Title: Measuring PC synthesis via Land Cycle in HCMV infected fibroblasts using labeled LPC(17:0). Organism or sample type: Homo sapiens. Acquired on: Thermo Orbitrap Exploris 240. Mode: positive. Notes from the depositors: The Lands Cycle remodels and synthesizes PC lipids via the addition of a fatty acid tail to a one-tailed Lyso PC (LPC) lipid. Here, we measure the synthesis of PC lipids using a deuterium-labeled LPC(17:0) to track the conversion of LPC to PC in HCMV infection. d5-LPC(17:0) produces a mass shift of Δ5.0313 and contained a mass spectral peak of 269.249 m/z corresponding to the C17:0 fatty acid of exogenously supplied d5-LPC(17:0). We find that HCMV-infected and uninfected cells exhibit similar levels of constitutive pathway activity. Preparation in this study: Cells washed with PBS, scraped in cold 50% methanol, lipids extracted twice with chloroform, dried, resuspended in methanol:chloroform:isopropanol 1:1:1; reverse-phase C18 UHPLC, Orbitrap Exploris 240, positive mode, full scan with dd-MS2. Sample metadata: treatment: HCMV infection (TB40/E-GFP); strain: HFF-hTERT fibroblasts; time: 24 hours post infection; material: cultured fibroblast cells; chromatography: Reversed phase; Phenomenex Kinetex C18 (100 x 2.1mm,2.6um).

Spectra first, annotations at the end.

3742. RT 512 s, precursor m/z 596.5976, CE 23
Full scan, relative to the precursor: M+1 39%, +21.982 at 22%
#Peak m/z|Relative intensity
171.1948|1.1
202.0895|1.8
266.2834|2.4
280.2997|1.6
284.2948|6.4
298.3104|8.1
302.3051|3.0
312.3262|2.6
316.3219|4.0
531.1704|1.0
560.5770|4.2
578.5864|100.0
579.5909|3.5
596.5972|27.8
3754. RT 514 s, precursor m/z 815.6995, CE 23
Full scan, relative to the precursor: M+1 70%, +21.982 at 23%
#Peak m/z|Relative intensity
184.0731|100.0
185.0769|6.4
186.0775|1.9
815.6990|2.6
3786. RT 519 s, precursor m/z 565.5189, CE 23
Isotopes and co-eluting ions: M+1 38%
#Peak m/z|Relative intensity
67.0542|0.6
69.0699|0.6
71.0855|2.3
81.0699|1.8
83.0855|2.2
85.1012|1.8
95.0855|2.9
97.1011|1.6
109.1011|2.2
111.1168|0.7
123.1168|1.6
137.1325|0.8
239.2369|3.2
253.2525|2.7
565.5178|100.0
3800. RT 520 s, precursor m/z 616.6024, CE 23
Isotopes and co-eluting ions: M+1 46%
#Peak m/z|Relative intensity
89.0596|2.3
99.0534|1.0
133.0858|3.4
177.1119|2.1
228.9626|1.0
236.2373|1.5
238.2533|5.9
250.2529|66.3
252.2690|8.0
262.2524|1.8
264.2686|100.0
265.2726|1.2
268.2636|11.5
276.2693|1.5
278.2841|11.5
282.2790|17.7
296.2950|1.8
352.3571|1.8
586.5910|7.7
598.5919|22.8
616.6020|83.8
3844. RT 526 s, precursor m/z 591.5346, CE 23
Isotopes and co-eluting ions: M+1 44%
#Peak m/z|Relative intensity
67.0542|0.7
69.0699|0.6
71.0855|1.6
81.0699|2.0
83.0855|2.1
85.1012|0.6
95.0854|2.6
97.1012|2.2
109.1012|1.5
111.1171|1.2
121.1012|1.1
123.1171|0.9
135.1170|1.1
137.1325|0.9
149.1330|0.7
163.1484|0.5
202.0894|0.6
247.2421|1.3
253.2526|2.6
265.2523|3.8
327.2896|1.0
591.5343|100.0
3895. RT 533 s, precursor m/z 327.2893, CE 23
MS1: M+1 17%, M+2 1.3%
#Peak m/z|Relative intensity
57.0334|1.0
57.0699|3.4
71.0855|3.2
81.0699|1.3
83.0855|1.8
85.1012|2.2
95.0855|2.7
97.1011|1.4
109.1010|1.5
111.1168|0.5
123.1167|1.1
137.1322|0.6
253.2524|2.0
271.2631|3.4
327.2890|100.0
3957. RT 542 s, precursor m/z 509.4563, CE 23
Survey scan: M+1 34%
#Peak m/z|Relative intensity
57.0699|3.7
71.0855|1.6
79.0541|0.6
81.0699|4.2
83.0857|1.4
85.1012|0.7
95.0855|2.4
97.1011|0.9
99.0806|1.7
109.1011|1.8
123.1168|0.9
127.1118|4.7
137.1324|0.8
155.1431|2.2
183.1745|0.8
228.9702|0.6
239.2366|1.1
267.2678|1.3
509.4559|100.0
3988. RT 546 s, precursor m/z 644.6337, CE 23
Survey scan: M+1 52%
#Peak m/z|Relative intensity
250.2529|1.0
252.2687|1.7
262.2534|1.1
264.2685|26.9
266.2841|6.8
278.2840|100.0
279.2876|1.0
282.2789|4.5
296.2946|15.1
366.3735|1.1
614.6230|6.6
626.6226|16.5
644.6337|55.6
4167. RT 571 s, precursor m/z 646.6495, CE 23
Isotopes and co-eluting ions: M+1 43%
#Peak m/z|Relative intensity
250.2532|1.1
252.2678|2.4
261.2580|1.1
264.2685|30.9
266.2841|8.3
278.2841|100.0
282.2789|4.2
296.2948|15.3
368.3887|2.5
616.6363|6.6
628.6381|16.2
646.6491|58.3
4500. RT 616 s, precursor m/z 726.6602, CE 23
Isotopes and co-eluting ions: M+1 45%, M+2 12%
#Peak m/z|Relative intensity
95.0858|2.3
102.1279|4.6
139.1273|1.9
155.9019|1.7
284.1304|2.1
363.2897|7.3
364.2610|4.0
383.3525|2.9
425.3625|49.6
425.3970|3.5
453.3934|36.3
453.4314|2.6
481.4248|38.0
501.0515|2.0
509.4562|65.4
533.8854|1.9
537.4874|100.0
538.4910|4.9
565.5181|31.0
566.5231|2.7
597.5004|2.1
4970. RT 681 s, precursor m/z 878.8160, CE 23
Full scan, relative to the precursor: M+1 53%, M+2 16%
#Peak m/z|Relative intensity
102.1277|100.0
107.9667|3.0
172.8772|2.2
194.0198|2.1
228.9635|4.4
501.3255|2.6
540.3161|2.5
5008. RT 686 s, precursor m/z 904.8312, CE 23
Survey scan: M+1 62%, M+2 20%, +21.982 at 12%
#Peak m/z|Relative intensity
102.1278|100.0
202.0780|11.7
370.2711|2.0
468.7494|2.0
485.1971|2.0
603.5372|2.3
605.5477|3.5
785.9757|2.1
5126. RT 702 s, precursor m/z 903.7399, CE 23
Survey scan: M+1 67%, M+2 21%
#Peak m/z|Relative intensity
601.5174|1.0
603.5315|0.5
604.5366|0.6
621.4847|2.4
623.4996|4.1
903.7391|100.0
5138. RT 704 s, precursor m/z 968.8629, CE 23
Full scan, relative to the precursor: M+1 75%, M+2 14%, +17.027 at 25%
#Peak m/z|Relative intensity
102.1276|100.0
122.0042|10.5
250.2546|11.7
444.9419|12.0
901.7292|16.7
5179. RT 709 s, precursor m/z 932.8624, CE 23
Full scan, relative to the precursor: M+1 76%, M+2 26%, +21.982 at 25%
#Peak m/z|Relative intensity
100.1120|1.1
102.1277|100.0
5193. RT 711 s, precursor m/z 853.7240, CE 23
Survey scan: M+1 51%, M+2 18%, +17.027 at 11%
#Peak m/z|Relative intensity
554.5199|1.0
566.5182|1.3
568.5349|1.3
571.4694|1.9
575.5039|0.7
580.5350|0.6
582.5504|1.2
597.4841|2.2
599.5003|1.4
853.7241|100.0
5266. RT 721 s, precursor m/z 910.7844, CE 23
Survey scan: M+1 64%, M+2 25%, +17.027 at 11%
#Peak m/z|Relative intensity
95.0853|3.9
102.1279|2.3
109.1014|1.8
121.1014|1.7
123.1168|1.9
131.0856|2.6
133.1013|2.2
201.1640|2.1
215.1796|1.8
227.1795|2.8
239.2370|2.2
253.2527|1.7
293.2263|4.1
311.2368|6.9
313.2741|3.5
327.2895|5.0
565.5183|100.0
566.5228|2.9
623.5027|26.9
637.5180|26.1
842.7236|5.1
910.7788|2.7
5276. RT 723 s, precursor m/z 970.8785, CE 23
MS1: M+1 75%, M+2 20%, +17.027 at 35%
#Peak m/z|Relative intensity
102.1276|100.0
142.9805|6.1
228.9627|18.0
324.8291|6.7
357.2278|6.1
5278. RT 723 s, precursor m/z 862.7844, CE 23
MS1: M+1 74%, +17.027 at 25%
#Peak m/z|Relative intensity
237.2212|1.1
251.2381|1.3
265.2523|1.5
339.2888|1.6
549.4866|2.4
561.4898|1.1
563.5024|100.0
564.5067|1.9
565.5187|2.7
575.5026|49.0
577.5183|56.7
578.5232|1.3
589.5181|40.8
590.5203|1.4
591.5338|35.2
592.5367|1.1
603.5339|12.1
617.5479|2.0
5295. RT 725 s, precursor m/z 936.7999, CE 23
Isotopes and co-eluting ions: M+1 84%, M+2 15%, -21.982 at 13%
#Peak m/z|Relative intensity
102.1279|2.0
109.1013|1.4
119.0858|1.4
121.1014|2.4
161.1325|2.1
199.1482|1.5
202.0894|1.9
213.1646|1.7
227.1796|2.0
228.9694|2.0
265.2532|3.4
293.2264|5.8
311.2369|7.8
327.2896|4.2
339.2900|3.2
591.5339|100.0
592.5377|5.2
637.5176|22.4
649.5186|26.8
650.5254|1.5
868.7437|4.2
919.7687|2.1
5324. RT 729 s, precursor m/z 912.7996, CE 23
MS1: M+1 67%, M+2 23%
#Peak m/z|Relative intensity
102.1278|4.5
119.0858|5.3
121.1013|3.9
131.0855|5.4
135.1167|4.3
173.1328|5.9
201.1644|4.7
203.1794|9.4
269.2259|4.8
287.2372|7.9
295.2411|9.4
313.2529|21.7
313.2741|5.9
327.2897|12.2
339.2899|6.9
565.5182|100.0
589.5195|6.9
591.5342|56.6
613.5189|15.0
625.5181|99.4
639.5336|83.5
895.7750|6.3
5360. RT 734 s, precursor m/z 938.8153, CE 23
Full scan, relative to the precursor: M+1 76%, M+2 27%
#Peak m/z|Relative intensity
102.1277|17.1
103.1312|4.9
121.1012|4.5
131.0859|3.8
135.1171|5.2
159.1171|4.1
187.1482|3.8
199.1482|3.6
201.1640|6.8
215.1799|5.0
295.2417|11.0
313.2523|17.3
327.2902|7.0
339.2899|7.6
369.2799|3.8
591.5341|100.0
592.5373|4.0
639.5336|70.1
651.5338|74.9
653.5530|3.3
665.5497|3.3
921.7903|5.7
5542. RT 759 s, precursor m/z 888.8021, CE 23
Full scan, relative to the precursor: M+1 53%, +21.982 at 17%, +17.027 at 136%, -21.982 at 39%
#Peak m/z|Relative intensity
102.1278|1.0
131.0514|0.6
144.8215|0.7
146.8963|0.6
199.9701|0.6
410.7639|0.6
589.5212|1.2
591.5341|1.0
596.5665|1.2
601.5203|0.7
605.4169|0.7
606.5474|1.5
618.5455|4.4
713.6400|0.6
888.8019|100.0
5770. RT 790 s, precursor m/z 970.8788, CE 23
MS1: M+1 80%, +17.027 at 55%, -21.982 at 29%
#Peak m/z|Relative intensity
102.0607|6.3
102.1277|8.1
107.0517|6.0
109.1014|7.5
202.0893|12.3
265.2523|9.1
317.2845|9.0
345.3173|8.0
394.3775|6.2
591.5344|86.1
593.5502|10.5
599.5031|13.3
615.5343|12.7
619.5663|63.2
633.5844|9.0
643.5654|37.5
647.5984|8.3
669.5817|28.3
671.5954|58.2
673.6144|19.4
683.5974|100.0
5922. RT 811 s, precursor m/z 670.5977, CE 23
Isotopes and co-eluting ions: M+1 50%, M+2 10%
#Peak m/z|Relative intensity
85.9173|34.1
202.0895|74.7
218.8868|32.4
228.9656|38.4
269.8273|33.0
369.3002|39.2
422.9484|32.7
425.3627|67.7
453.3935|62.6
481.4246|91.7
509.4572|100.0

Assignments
3742 (596.5976): C38H77NO3, [M+H]+: Cer 38:0;O2 or an isomer (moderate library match). Sum composition; the individual chains are not resolved.
Annotated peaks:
266.2834 C18H36N+
284.2948 C18H38NO+
302.3051 C18H40NO2+
312.3262 C20H42NO+
560.5770 C38H74NO+
578.5864 C38H76NO2+
596.5972 C38H78NO3+ precursor
3754 (815.6995): [M+H]+ of SM 42:1;O2, C47H95N2O6P.
Annotated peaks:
184.0731 C5H15NO4P+
815.6990 C47H96N2O6P+ precursor
3786 (565.5189): Composition C36H69O4+; not identified further.
Annotated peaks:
67.0542 C5H7+
69.0699 C5H9+
71.0855 C5H11+
81.0699 C6H9+
83.0855 C6H11+
85.1012 C6H13+
95.0855 C7H11+
97.1011 C7H13+
109.1011 C8H13+
111.1168 C8H15+
123.1168 C9H15+
137.1325 C10H17+
239.2369 C16H31O+
253.2525 C17H33O+
565.5178 C36H69O4+ precursor
3800 (616.6024): [M+H-H2O]+ of Cer 41:2;O2, C41H79NO3 (rule-based lipid annotation). Sum composition; the individual chains are not resolved.
Annotated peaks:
238.2533 C16H32N+
250.2529 C17H32N+
252.2690 C17H34N+
264.2686 C18H34N+
268.2636 C17H34NO+
278.2841 C19H36N+
282.2790 C18H36NO+
586.5910 C40H76NO+
598.5919 C41H76NO+
616.6020 C41H78NO2+ precursor
3844 (591.5346): C38H71O4+; most likely C38H72O5 as [M+H-H2O]+. No structure assigned. Likely class: Glycerolipids.
Annotated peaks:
67.0542 C5H7+
69.0699 C5H9+
71.0855 C5H11+
81.0699 C6H9+
83.0855 C6H11+
85.1012 C6H13+
95.0854 C7H11+
97.1012 C7H13+
109.1012 C8H13+
111.1171 C8H15+
121.1012 C9H13+
123.1171 C9H15+
135.1170 C10H15+
137.1325 C10H17+
149.1330 C11H17+
163.1484 C12H19+
247.2421 C18H31+
253.2526 C17H33O+
265.2523 C18H33O+
327.2896 C20H39O3+
591.5343 C38H71O4+ precursor
3895 (327.2893): Composition C20H39O3+; not identified further.
Annotated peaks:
57.0334 C3H5O+
57.0699 C4H9+
71.0855 C5H11+
81.0699 C6H9+
83.0855 C6H11+
85.1012 C6H13+
95.0855 C7H11+
97.1011 C7H13+
109.1010 C8H13+
111.1168 C8H15+
123.1167 C9H15+
137.1322 C10H17+
253.2524 C17H33O+
271.2631 C17H35O2+
327.2890 C20H39O3+ precursor
3957 (509.4563): Tentative composition C32H61O4+.
Annotated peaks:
57.0699 C4H9+
71.0855 C5H11+
79.0541 C6H7+
81.0699 C6H9+
83.0857 C6H11+
85.1012 C6H13+
95.0855 C7H11+
97.1011 C7H13+
99.0806 C6H11O+
109.1011 C8H13+
123.1168 C9H15+
127.1118 C8H15O+
137.1324 C10H17+
155.1431 C10H19O+
183.1745 C12H23O+
239.2366 C16H31O+
267.2678 C18H35O+
509.4559 C32H61O4+ precursor
3988 (644.6337): Composition C43H82NO2+; not identified further.
Annotated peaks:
264.2685 C18H34N+
266.2841 C18H36N+
278.2840 C19H36N+
282.2789 C18H36NO+
296.2946 C19H38NO+
614.6230 C42H80NO+
626.6226 C43H80NO+
644.6337 C43H82NO2+ precursor
4167 (646.6495): Lipid: Cer 43:1;O2 (C43H85NO3, [M+H-H2O]+). Only the total of carbons and double bonds is known.
Annotated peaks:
264.2685 C18H34N+
266.2841 C18H36N+
278.2841 C19H36N+
282.2789 C18H36NO+
296.2948 C19H38NO+
628.6381 C43H82NO+
646.6491 C43H84NO2+ precursor
4500 (726.6602): Tentative composition C44H88NO6+.
Annotated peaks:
363.2897 C23H39O3+
425.3625 C26H49O4+
453.3934 C28H53O4+
481.4248 C30H57O4+
509.4562 C32H61O4+
537.4874 C34H65O4+
565.5181 C36H69O4+
4970 (878.8160): Composition C55H108NO6+; not identified further.
5008 (904.8312): Composition C57H110NO6+; not identified further. (p = 0.97)
5126 (903.7399): C57H100NaO6+; most likely C57H100O6 as [M+Na]+. No structure assigned. Likely class: Glycerolipids. (p = 0.96).
Annotated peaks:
603.5315 C37H72NaO4+
621.4847 C39H66NaO4+
623.4996 C39H68NaO4+
903.7391 C57H100NaO6+ precursor
5138 (968.8629): Composition C62H114NO6+; not identified further. (p = 0.93)
5179 (932.8624): Composition C59H114NO6+; not identified further.
5193 (853.7240): Tentative composition C53H98NaO6+.
Annotated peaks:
571.4694 C35H64NaO4+
575.5039 C37H67O4+
597.4841 C37H66NaO4+
599.5003 C37H68NaO4+
853.7241 C53H98NaO6+ precursor
5266 (910.7844): [M+NH4]+ of TG 55:6, C58H100O6 (rule-based lipid annotation).
Annotated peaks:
293.2263 C22H29+
311.2368 C22H31O+
327.2895 C20H39O3+
565.5183 C36H69O4+
623.5027 C41H67O4+
637.5180 C42H69O4+
842.7236 C53H96NO6+
910.7788 C58H104NO6+ precursor
5276 (970.8785): Composition C62H116NO6+; not identified further. (p = 0.96).
Annotated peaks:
357.2278 C19H33O6+
5278 (862.7844): Level 3: TG 51:2 | C54H100O6 | [M+NH4]+. Sum composition; the individual chains are not resolved.
Annotated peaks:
563.5024 C36H67O4+
575.5026 C37H67O4+
577.5183 C37H69O4+
589.5181 C38H69O4+
591.5338 C38H71O4+
603.5339 C39H71O4+
5295 (936.7999): Level 3: TG 57:7 | C60H102O6 | [M+NH4]+. Sum composition; the individual chains are not resolved.
Annotated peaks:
293.2264 C22H29+
311.2369 C22H31O+
327.2896 C20H39O3+
591.5339 C38H71O4+
637.5176 C42H69O4+
649.5186 C43H69O4+
5324 (912.7996): [M+NH4]+ of TG 55:5, C58H102O6 (rule-based lipid annotation).
Annotated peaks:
102.1278 C6H16N+
119.0858 C9H11+
131.0855 C10H11+
135.1167 C10H15+
173.1328 C13H17+
201.1644 C15H21+
203.1794 C15H23+
269.2259 C20H29+
287.2372 C20H31O+
295.2411 C22H31+
313.2529 C22H33O+
313.2741 C19H37O3+
327.2897 C20H39O3+
339.2899 C21H39O3+
565.5182 C36H69O4+
589.5195 C38H69O4+
591.5342 C38H71O4+
613.5189 C40H69O4+
625.5181 C41H69O4+
639.5336 C42H71O4+
895.7750 C58H103O6+
5360 (938.8153): Composition C60H108NO6+; not identified further. (p = 0.99).
Annotated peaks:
121.1012 C9H13+
135.1171 C10H15+
159.1171 C12H15+
201.1640 C15H21+
215.1799 C16H23+
295.2417 C22H31+
313.2523 C22H33O+
327.2902 C20H39O3+
339.2899 C21H39O3+
591.5341 C38H71O4+
639.5336 C42H71O4+
651.5338 C43H71O4+
921.7903 C60H105O6+
5542 (888.8021): The ion is best explained as C56H106NO6+.
Annotated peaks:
102.1278 C6H16N+
591.5341 C38H71O4+
601.5203 C39H69O4+
606.5474 C38H72NO4+
618.5455 C39H72NO4+
888.8019 C56H106NO6+ precursor
5770 (970.8788): triacylglycerol; TG 59:4; C62H112O6; [M+NH4]+. Only the total of carbons and double bonds is known.
Annotated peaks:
102.1277 C6H16N+
109.1014 C8H13+
265.2523 C18H33O+
317.2845 C22H37O+
591.5344 C38H71O4+
593.5502 C38H73O4+
599.5031 C39H67O4+
615.5343 C40H71O4+
619.5663 C40H75O4+
643.5654 C42H75O4+
647.5984 C42H79O4+
669.5817 C44H77O4+
671.5954 C44H79O4+
673.6144 C44H81O4+
683.5974 C45H79O4+
5922 (670.5977): Tentative composition C40H80NO6+.
Annotated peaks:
369.3002 C22H41O4+
425.3627 C26H49O4+
453.3935 C28H53O4+
481.4246 C30H57O4+
509.4572 C32H61O4+
